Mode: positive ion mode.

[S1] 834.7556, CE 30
m/z: 67.0551 | abundance: 45 | ann: C5H7+
m/z: 69.0706 | abundance: 53 | ann: C5H9+
m/z: 71.0861 | abundance: 41 | ann: C5H11+
m/z: 74.0406 | abundance: 15
m/z: 81.0706 | abundance: 93 | ann: C6H9+
m/z: 83.0862 | abundance: 75 | ann: C6H11+
m/z: 85.1017 | abundance: 33 | ann: C6H13+
m/z: 95.0863 | abundance: 100 | ann: C7H11+
m/z: 97.1018 | abundance: 39 | ann: C7H13+
m/z: 109.1017 | abundance: 68 | ann: C8H13+
m/z: 111.1173 | abundance: 31 | ann: C8H15+
m/z: 121.1019 | abundance: 44 | ann: C9H13+
m/z: 123.1170 | abundance: 29 | ann: C9H15+
m/z: 132.0185 | abundance: 16
m/z: 135.1170 | abundance: 63 | ann: C10H15+
m/z: 137.1339 | abundance: 24 | ann: C10H17+
m/z: 173.0186 | abundance: 17
m/z: 254.9025 | abundance: 18
m/z: 265.2537 | abundance: 25 | ann: C18H33O+
m/z: 348.8229 | abundance: 19
m/z: 503.9219 | abundance: 19
m/z: 535.4719 | abundance: 96
m/z: 549.4837 | abundance: 34
m/z: 563.5024 | abundance: 39
m/z: 603.5399 | abundance: 28
Interpretation: Level 3: TG 49:2 | C52H96O6 | [M+NH4]+. Sum composition; the individual chains are not resolved. Eluted at 46.5 min.

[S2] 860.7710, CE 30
m/z: 67.0551 | abundance: 38 | ann: C5H7+
m/z: 69.0706 | abundance: 47 | ann: C5H9+
m/z: 71.0862 | abundance: 30 | ann: C5H11+
m/z: 81.0706 | abundance: 56 | ann: C6H9+
m/z: 83.0864 | abundance: 43 | ann: C6H11+
m/z: 85.1019 | abundance: 17 | ann: C6H13+
m/z: 95.0860 | abundance: 70 | ann: C7H11+
m/z: 109.1020 | abundance: 42 | ann: C8H13+
m/z: 121.1014 | abundance: 42 | ann: C9H13+
m/z: 123.1172 | abundance: 21 | ann: C9H15+
m/z: 135.1171 | abundance: 28 | ann: C10H15+
m/z: 137.1320 | abundance: 20 | ann: C10H17+
m/z: 202.2436 | abundance: 17
m/z: 320.9408 | abundance: 21
m/z: 338.7467 | abundance: 17
m/z: 561.4880 | abundance: 100 | ann: C36H65O4+
m/z: 563.5073 | abundance: 29
m/z: 601.5184 | abundance: 30
Interpretation: Lipid: TG 51:3 (C54H98O6, [M+NH4]+). Eluted at 46.7 min.

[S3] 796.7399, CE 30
m/z: 57.0709 | abundance: 41 | ann: C4H9+
m/z: 68.0360 | abundance: 50
m/z: 70.8896 | abundance: 39
m/z: 71.0863 | abundance: 70 | ann: C5H11+
m/z: 81.0708 | abundance: 78 | ann: C6H9+
m/z: 86.9059 | abundance: 45
m/z: 95.0859 | abundance: 68 | ann: C7H11+
m/z: 96.0734 | abundance: 47
m/z: 105.8885 | abundance: 48
m/z: 109.1020 | abundance: 52 | ann: C8H13+
m/z: 137.1327 | abundance: 51 | ann: C10H17+
m/z: 198.7782 | abundance: 54
m/z: 229.9835 | abundance: 57
m/z: 289.0853 | abundance: 54
m/z: 310.0527 | abundance: 68
m/z: 395.4434 | abundance: 58
m/z: 408.3586 | abundance: 56
m/z: 479.1870 | abundance: 64
m/z: 523.4730 | abundance: 100 | ann: C33H63O4+
m/z: 551.5058 | abundance: 68 | ann: C35H67O4+
Interpretation: [M+NH4]+ of TG 46:0, C49H94O6 (rule-based lipid annotation). Eluted at 46.7 min.

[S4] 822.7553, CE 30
m/z: 67.0550 | abundance: 29 | ann: C5H7+
m/z: 69.0707 | abundance: 46 | ann: C5H9+
m/z: 71.0863 | abundance: 64 | ann: C5H11+
m/z: 81.0706 | abundance: 60 | ann: C6H9+
m/z: 83.0862 | abundance: 45 | ann: C6H11+
m/z: 85.1019 | abundance: 38 | ann: C6H13+
m/z: 95.0864 | abundance: 86 | ann: C7H11+
m/z: 97.1017 | abundance: 38 | ann: C7H13+
m/z: 109.1018 | abundance: 63 | ann: C8H13+
m/z: 111.1179 | abundance: 24 | ann: C8H15+
m/z: 121.1014 | abundance: 18 | ann: C9H13+
m/z: 123.1171 | abundance: 23 | ann: C9H15+
m/z: 135.1167 | abundance: 13 | ann: C10H15+
m/z: 137.1324 | abundance: 16 | ann: C10H17+
m/z: 237.1535 | abundance: 11
m/z: 265.2528 | abundance: 20 | ann: C18H33O+
m/z: 521.4628 | abundance: 12
m/z: 522.1675 | abundance: 12
m/z: 523.4720 | abundance: 100
m/z: 524.4754 | abundance: 39
m/z: 544.9169 | abundance: 11
m/z: 549.4875 | abundance: 99
m/z: 550.4907 | abundance: 27
m/z: 551.5030 | abundance: 13
m/z: 577.5206 | abundance: 55 | ann: C37H69O4+
m/z: 578.5210 | abundance: 24
m/z: 765.5378 | abundance: 14
m/z: 766.3699 | abundance: 13
Interpretation: [M+NH4]+ of TG 48:1, C51H96O6 (rule-based lipid annotation). Eluted at 46.8 min.

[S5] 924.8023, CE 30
m/z: 67.0549 | abundance: 72 | ann: C5H7+
m/z: 69.0706 | abundance: 47 | ann: C5H9+
m/z: 81.0707 | abundance: 94 | ann: C6H9+
m/z: 83.0864 | abundance: 48 | ann: C6H11+
m/z: 91.0550 | abundance: 62 | ann: C7H7+
m/z: 93.0707 | abundance: 55 | ann: C7H9+
m/z: 95.0859 | abundance: 100 | ann: C7H11+
m/z: 97.1019 | abundance: 53 | ann: C7H13+
m/z: 105.0702 | abundance: 41 | ann: C8H9+
m/z: 107.0863 | abundance: 47 | ann: C8H11+
m/z: 109.1019 | abundance: 70 | ann: C8H13+
m/z: 119.0862 | abundance: 68 | ann: C9H11+
m/z: 121.1015 | abundance: 59 | ann: C9H13+
m/z: 133.1012 | abundance: 50 | ann: C10H13+
m/z: 203.1791 | abundance: 59 | ann: C15H23+
m/z: 323.1335 | abundance: 40
m/z: 324.0076 | abundance: 47
m/z: 339.2913 | abundance: 98 | ann: C21H39O3+
m/z: 458.4730 | abundance: 48 | ann: C32H60N+
m/z: 505.8614 | abundance: 49
m/z: 562.5692 | abundance: 46
m/z: 603.5358 | abundance: 87 | ann: C39H71O4+
m/z: 639.6401 | abundance: 46
m/z: 765.2925 | abundance: 44
m/z: 841.1688 | abundance: 48
Interpretation: Ion formula C59H106NO6+; adduct and structure open. Likely class: Glycerolipids. Confidence 0.96. Eluted at 46.9 min.

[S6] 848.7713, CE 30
m/z: 67.0551 | abundance: 25 | ann: C5H7+
m/z: 69.0708 | abundance: 36 | ann: C5H9+
m/z: 71.0864 | abundance: 33 | ann: C5H11+
m/z: 79.0551 | abundance: 6 | ann: C6H7+
m/z: 81.0707 | abundance: 46 | ann: C6H9+
m/z: 83.0864 | abundance: 40 | ann: C6H11+
m/z: 85.1020 | abundance: 21 | ann: C6H13+
m/z: 93.0706 | abundance: 7 | ann: C7H9+
m/z: 95.0863 | abundance: 60 | ann: C7H11+
m/z: 97.1019 | abundance: 29 | ann: C7H13+
m/z: 107.0865 | abundance: 10 | ann: C8H11+
m/z: 109.1019 | abundance: 38 | ann: C8H13+
m/z: 111.1175 | abundance: 17 | ann: C8H15+
m/z: 121.1018 | abundance: 28 | ann: C9H13+
m/z: 123.1174 | abundance: 20 | ann: C9H15+
m/z: 135.1173 | abundance: 24 | ann: C10H15+
m/z: 137.1329 | abundance: 10 | ann: C10H17+
m/z: 149.1327 | abundance: 12 | ann: C11H17+
m/z: 211.2063 | abundance: 12 | ann: C14H27O+
m/z: 247.2424 | abundance: 9 | ann: C18H31+
m/z: 265.2529 | abundance: 24 | ann: C18H33O+
m/z: 549.4883 | abundance: 100 | ann: C35H65O4+
m/z: 550.4924 | abundance: 31
m/z: 575.5040 | abundance: 13 | ann: C37H67O4+
m/z: 576.5063 | abundance: 6
m/z: 577.5195 | abundance: 17 | ann: C37H69O4+
m/z: 603.5363 | abundance: 22 | ann: C39H71O4+
m/z: 604.5377 | abundance: 9
Interpretation: triacylglycerol; TG 50:2; C53H98O6; [M+NH4]+. Eluted at 47.0 min.

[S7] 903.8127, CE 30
m/z: 67.0552 | abundance: 61 | ann: C5H7+
m/z: 68.0584 | abundance: 15
m/z: 69.0709 | abundance: 46 | ann: C5H9+
m/z: 81.0707 | abundance: 72 | ann: C6H9+
m/z: 82.0738 | abundance: 18
m/z: 83.0865 | abundance: 47 | ann: C6H11+
m/z: 93.0707 | abundance: 18 | ann: C7H9+
m/z: 95.0862 | abundance: 77 | ann: C7H11+
m/z: 96.0895 | abundance: 23
m/z: 97.1017 | abundance: 25 | ann: C7H13+
m/z: 107.0866 | abundance: 18 | ann: C8H11+
m/z: 109.1018 | abundance: 53 | ann: C8H13+
m/z: 110.1053 | abundance: 15
m/z: 111.1176 | abundance: 18 | ann: C8H15+
m/z: 121.1017 | abundance: 28 | ann: C9H13+
m/z: 122.1051 | abundance: 11
m/z: 123.1173 | abundance: 15 | ann: C9H15+
m/z: 135.1172 | abundance: 27 | ann: C10H15+
m/z: 136.1210 | abundance: 14
m/z: 137.1333 | abundance: 12 | ann: C10H17+
m/z: 149.1330 | abundance: 15 | ann: C11H17+
m/z: 265.2528 | abundance: 22 | ann: C18H33O+
m/z: 266.2571 | abundance: 20
m/z: 601.5168 | abundance: 12 | ann: C34H69N2O6+
m/z: 602.5221 | abundance: 71
m/z: 603.5254 | abundance: 100 | ann: C38H69NO4+•
m/z: 604.5328 | abundance: 49 | ann: C38H70NO4+
m/z: 605.5431 | abundance: 47
Interpretation: Ion formula C56H107N2O6+; adduct and structure open. This ion alone may not settle the call. Confidence 0.96. Eluted at 47.2 min.

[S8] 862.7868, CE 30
m/z: 67.0551 | abundance: 32 | ann: C5H7+
m/z: 69.0707 | abundance: 39 | ann: C5H9+
m/z: 71.0863 | abundance: 26 | ann: C5H11+
m/z: 81.0706 | abundance: 52 | ann: C6H9+
m/z: 83.0864 | abundance: 46 | ann: C6H11+
m/z: 85.1021 | abundance: 27 | ann: C6H13+
m/z: 95.0863 | abundance: 75 | ann: C7H11+
m/z: 97.1020 | abundance: 37 | ann: C7H13+
m/z: 107.0863 | abundance: 9 | ann: C8H11+
m/z: 109.1021 | abundance: 45 | ann: C8H13+
m/z: 111.1176 | abundance: 22 | ann: C8H15+
m/z: 121.1018 | abundance: 25 | ann: C9H13+
m/z: 123.1171 | abundance: 19 | ann: C9H15+
m/z: 135.1173 | abundance: 34 | ann: C10H15+
m/z: 149.1324 | abundance: 9 | ann: C11H17+
m/z: 151.1483 | abundance: 9 | ann: C11H19+
m/z: 153.1283 | abundance: 7 | ann: C10H17O+
m/z: 163.1487 | abundance: 7 | ann: C12H19+
m/z: 225.2220 | abundance: 7 | ann: C15H29O+
m/z: 247.2428 | abundance: 11 | ann: C18H31+
m/z: 265.2529 | abundance: 18 | ann: C18H33O+
m/z: 563.5035 | abundance: 100 | ann: C36H67O4+
m/z: 564.5082 | abundance: 29
m/z: 577.5188 | abundance: 11
m/z: 589.5211 | abundance: 12 | ann: C38H69O4+
m/z: 590.5197 | abundance: 7
m/z: 603.5377 | abundance: 29 | ann: C39H71O4+
m/z: 604.5300 | abundance: 7
Interpretation: Lipid: TG 51:2 (C54H100O6, [M+NH4]+). Only the total of carbons and double bonds is known. Eluted at 47.4 min.

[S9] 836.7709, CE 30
m/z: 67.0543 | abundance: 26 | ann: C5H7+
m/z: 69.0706 | abundance: 38 | ann: C5H9+
m/z: 71.0862 | abundance: 87 | ann: C5H11+
m/z: 81.0708 | abundance: 55 | ann: C6H9+
m/z: 83.0861 | abundance: 38 | ann: C6H11+
m/z: 85.1023 | abundance: 36 | ann: C6H13+
m/z: 94.9415 | abundance: 24
m/z: 95.0860 | abundance: 100 | ann: C7H11+
m/z: 97.1019 | abundance: 31 | ann: C7H13+
m/z: 109.1017 | abundance: 42 | ann: C8H13+
m/z: 116.1446 | abundance: 29
m/z: 121.8741 | abundance: 24
m/z: 124.8387 | abundance: 32
m/z: 144.9568 | abundance: 27
m/z: 158.0365 | abundance: 26 | ann: C10H6O2+•
m/z: 357.7796 | abundance: 34
m/z: 408.3030 | abundance: 26
m/z: 432.9475 | abundance: 30
m/z: 525.7471 | abundance: 30
m/z: 537.4879 | abundance: 56 | ann: C34H65O4+
m/z: 563.5040 | abundance: 32 | ann: C36H67O4+
m/z: 577.5200 | abundance: 41 | ann: C37H69O4+
m/z: 627.4532 | abundance: 31
Interpretation: Ion formula C52H102NO6+; adduct and structure open. Confidence 1.00. Eluted at 47.4 min.

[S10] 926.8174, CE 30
m/z: 69.0708 | abundance: 41 | ann: C5H9+
m/z: 81.0703 | abundance: 45 | ann: C6H9+
m/z: 83.0862 | abundance: 69 | ann: C6H11+
m/z: 95.0863 | abundance: 100 | ann: C7H11+
m/z: 97.1017 | abundance: 55 | ann: C7H13+
m/z: 103.9414 | abundance: 39
m/z: 109.1022 | abundance: 59 | ann: C8H13+
m/z: 123.1170 | abundance: 45 | ann: C9H15+
m/z: 135.1172 | abundance: 55 | ann: C10H15+
m/z: 655.5950 | abundance: 53
Interpretation: C59H108NO6+; most likely C59H104O6 as [M+NH4]+. No structure assigned. Confidence 0.98. Eluted at 47.5 min.

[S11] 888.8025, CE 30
m/z: 67.0553 | abundance: 24 | ann: C5H7+
m/z: 69.0708 | abundance: 34 | ann: C5H9+
m/z: 71.0864 | abundance: 18 | ann: C5H11+
m/z: 81.0707 | abundance: 68 | ann: C6H9+
m/z: 83.0865 | abundance: 39 | ann: C6H11+
m/z: 85.1019 | abundance: 17 | ann: C6H13+
m/z: 93.0706 | abundance: 16 | ann: C7H9+
m/z: 95.0866 | abundance: 66 | ann: C7H11+
m/z: 97.1021 | abundance: 46 | ann: C7H13+
m/z: 109.1020 | abundance: 41 | ann: C8H13+
m/z: 111.1178 | abundance: 14 | ann: C8H15+
m/z: 121.1015 | abundance: 36 | ann: C9H13+
m/z: 123.1172 | abundance: 18 | ann: C9H15+
m/z: 125.0966 | abundance: 15 | ann: C8H13O+
m/z: 265.2519 | abundance: 17
m/z: 305.8864 | abundance: 16
m/z: 369.3648 | abundance: 16
m/z: 487.9134 | abundance: 17
m/z: 589.5217 | abundance: 100 | ann: C38H69O4+
m/z: 590.5281 | abundance: 30 | ann: C38H70O4+•
m/z: 591.5379 | abundance: 28 | ann: C38H71O4+
m/z: 601.5142 | abundance: 22
m/z: 603.5322 | abundance: 40
Interpretation: C56H106NO6+; most likely C56H102O6 as [M+NH4]+. No structure assigned. Confidence 0.97. Eluted at 47.6 min.

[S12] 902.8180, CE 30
m/z: 67.0550 | abundance: 21 | ann: C5H7+
m/z: 69.0708 | abundance: 38 | ann: C5H9+
m/z: 79.0552 | abundance: 7 | ann: C6H7+
m/z: 81.0706 | abundance: 33 | ann: C6H9+
m/z: 83.0640 | abundance: 5
m/z: 83.0863 | abundance: 36 | ann: C6H11+
m/z: 93.0706 | abundance: 8 | ann: C7H9+
m/z: 95.0863 | abundance: 49 | ann: C7H11+
m/z: 96.0897 | abundance: 9
m/z: 97.1019 | abundance: 30 | ann: C7H13+
m/z: 107.0862 | abundance: 10 | ann: C8H11+
m/z: 109.1018 | abundance: 34 | ann: C8H13+
m/z: 111.1176 | abundance: 8 | ann: C8H15+
m/z: 121.1016 | abundance: 33 | ann: C9H13+
m/z: 122.1050 | abundance: 6
m/z: 123.1172 | abundance: 10 | ann: C9H15+
m/z: 135.1173 | abundance: 29 | ann: C10H15+
m/z: 137.1324 | abundance: 6 | ann: C10H17+
m/z: 150.1358 | abundance: 6
m/z: 183.8243 | abundance: 7
m/z: 248.2453 | abundance: 8
m/z: 265.2534 | abundance: 23 | ann: C18H33O+
m/z: 266.2562 | abundance: 16
m/z: 503.7393 | abundance: 6
m/z: 574.1199 | abundance: 8
m/z: 603.5360 | abundance: 21 | ann: C39H71O4+
m/z: 604.5387 | abundance: 100
m/z: 605.5415 | abundance: 46
Interpretation: [M+NH4]+ of TG 54:3, C57H104O6 (rule-based lipid annotation). Only the total of carbons and double bonds is known. Eluted at 47.8 min.

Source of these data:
Source given for the study: Reticulitermes speratus
Mass spectrometer: Q Exactive
This injection: isolate: SMC_MT552; organism: Reticulitermes speratus; tissue: Soldier midgut content
